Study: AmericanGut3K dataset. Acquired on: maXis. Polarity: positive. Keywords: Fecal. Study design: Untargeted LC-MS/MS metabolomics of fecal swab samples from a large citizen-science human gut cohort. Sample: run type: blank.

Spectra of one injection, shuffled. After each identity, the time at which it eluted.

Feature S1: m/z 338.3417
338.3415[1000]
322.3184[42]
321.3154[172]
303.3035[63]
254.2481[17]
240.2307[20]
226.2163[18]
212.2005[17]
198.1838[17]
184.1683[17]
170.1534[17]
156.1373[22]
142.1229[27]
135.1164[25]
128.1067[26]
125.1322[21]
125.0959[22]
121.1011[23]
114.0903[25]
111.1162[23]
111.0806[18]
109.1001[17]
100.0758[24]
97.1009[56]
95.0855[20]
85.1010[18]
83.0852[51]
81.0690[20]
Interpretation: [M+H]+ of FA 22:1 amide, C22H43NO; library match, given at the level the spectrum supports. The chain is known only by its carbons and double bonds. RT = 8.5 min.
Peaks:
- m/z 81.0690 C6H9+
- m/z 83.0852 C6H11+
- m/z 85.1010 C6H13+
- m/z 95.0855 C7H11+
- m/z 97.1009 C7H13+
- m/z 100.0758 C5H10NO+
- m/z 109.1001 C8H13+
- m/z 111.0806 C7H11O+
- m/z 111.1162 C8H15+
- m/z 114.0903 C6H12NO+
- m/z 121.1011 C9H13+
- m/z 125.0959 C8H13O+
- m/z 125.1322 C9H17+
- m/z 128.1067 C7H14NO+
- m/z 135.1164 C10H15+
- m/z 142.1229 C8H16NO+ (loss of C14H28)
- m/z 156.1373 C9H18NO+ (loss of C13H26)
- m/z 170.1534 C10H20NO+ (loss of C12H24)
- m/z 184.1683 C11H22NO+ (loss of C11H22)
- m/z 198.1838 C12H24NO+ (loss of C10H20)
- m/z 212.2005 C13H26NO+ (loss of C9H18)
- m/z 226.2163 C14H28NO+ (loss of C8H16)
- m/z 240.2307 C15H30NO+ (loss of C7H14)
- m/z 254.2481 C16H32NO+ (loss of C6H12)
- m/z 303.3035 C22H39+ (loss of H2O + NH3)
- m/z 321.3154 C22H41O+ (loss of NH3)
- m/z 338.3415 C22H44NO+ (precursor)

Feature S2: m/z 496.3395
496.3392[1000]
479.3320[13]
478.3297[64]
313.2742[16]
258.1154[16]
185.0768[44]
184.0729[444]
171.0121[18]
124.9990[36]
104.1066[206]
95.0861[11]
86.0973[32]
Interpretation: Fragments are those of a lysophosphatidylcholine. Mass fits LPC 16:0, C24H50NO7P, as [M+H]+. The spectrum gives chain length, not branching or attachment site. RT = 6.1 min.
Peaks:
- m/z 104.1066 C5H14NO+
- m/z 124.9990 C2H6O4P+
- m/z 184.0729 C5H15NO4P+
- m/z 478.3297 C24H49NO6P+ (loss of H2O)
- m/z 496.3392 C24H51NO7P+ (precursor)

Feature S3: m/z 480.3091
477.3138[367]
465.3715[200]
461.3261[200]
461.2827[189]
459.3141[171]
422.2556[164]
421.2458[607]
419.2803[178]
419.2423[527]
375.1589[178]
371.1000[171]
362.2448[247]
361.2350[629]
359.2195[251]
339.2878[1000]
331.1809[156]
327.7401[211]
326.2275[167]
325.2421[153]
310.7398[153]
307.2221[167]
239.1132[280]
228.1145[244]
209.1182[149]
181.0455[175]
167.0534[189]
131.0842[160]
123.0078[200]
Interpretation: Lipid: LPE 18:1 (C23H46NO7P, [M+H]+). The chain is known only by its carbons and double bonds. RT = 6.2 min.
Peaks:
- m/z 339.2878 C21H39O3+ (loss of C2H8NO4P)
- m/z 359.2195 C15H36O7P+ (loss of C8H11N)
- m/z 361.2350 C22H33O4+ (loss of CH14NO3P)
- m/z 362.2448 C18H37NO4P+ (loss of C5H10O3)

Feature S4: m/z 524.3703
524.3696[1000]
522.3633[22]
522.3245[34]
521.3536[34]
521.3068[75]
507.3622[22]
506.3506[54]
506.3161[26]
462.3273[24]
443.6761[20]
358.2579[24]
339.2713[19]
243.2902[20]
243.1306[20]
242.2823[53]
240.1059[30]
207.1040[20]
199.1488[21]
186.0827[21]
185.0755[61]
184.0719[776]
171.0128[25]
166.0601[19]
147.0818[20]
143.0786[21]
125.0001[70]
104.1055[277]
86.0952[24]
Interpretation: Lipid: LPC 18:0 (C26H54NO7P, [M+H]+). The spectrum gives chain length, not branching or attachment site. RT = 6.6 min.
Peaks:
- m/z 125.0001 C2H6O4P+
- m/z 184.0719 C5H15NO4P+
- m/z 242.2823 C16H36N+
- m/z 524.3696 C26H55NO7P+ (precursor)

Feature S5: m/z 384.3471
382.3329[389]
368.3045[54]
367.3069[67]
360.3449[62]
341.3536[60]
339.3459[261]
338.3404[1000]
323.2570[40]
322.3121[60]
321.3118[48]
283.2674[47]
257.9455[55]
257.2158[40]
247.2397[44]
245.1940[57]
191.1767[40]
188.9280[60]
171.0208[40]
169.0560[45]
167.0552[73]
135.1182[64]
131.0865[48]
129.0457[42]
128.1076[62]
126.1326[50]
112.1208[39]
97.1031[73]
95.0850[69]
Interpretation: Composition C23H46NO3+; not identified further. RT = 7.8 min.
Peaks:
- m/z 95.0850 C7H11+
- m/z 128.1076 C7H14NO+
- m/z 338.3404 C22H44NO+ (loss of CH2O2)

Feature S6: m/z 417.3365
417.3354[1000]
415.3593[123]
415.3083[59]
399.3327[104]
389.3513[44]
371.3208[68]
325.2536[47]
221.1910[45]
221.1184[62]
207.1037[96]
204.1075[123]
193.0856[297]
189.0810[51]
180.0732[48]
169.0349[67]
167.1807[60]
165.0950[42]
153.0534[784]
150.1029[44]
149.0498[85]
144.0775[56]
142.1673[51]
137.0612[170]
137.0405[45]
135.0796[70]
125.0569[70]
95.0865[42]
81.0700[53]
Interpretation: Composition C27H45O3+; not identified further. RT = 9.1 min.
Structure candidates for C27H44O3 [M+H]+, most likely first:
- Calcitriol, C=C1C(=CC=C2CCCC3(C)C2CCC3C(C)CCCC(C)(C)O)CC(O)CC1O, p=23%
- Secalciferol, C=C1CCC(O)CC1=CC=C1CCCC2(C)C1CCC2C(C)CCC(O)C(C)(C)O, p=9%
- not listed, p=68%
Peaks:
- m/z 81.0700 C6H9+
- m/z 135.0796 C9H11O+
- m/z 153.0534 C8H9O3+
- m/z 193.0856 C11H13O3+
- m/z 417.3354 C27H45O3+ (precursor)

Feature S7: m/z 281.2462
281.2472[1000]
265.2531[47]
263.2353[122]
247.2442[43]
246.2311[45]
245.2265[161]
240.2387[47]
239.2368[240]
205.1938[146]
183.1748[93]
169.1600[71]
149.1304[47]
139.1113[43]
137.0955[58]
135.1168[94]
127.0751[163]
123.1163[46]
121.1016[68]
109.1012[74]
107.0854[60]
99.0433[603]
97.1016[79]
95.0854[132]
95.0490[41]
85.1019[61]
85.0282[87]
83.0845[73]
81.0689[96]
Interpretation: Composition C18H33O2+; not identified further. RT = 6.4 min.
Peaks:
- m/z 81.0689 C6H9+
- m/z 83.0845 C6H11+ (loss of C12H22O2)
- m/z 85.0282 C4H5O2+ (loss of C14H28)
- m/z 85.1019 C6H13+ (loss of C12H20O2)
- m/z 95.0490 C6H7O+ (loss of C12H26O)
- m/z 95.0854 C7H11+ (loss of C11H22O2)
- m/z 97.1016 C7H13+ (loss of C11H20O2)
- m/z 99.0433 C5H7O2+ (loss of C13H26)
- m/z 107.0854 C8H11+ (loss of C10H22O2)
- m/z 109.1012 C8H13+ (loss of C10H20O2)
- m/z 121.1016 C9H13+ (loss of C9H20O2)
- m/z 123.1163 C9H15+ (loss of C9H18O2)
- m/z 127.0751 C7H11O2+ (loss of C11H22)
- m/z 135.1168 C10H15+ (loss of C8H18O2)
- m/z 137.0955 C9H13O+ (loss of C9H20O)
- m/z 139.1113 C9H15O+ (loss of C9H18O)
- m/z 183.1748 C12H23O+ (loss of C6H10O)
- m/z 205.1938 C15H25+ (loss of C3H8O2)
- m/z 239.2368 C16H31O+ (loss of C2H2O)
- m/z 245.2265 C18H29+ (loss of 2 H2O)
- m/z 263.2353 C18H31O+ (loss of H2O)
- m/z 281.2472 C18H33O2+ (precursor)
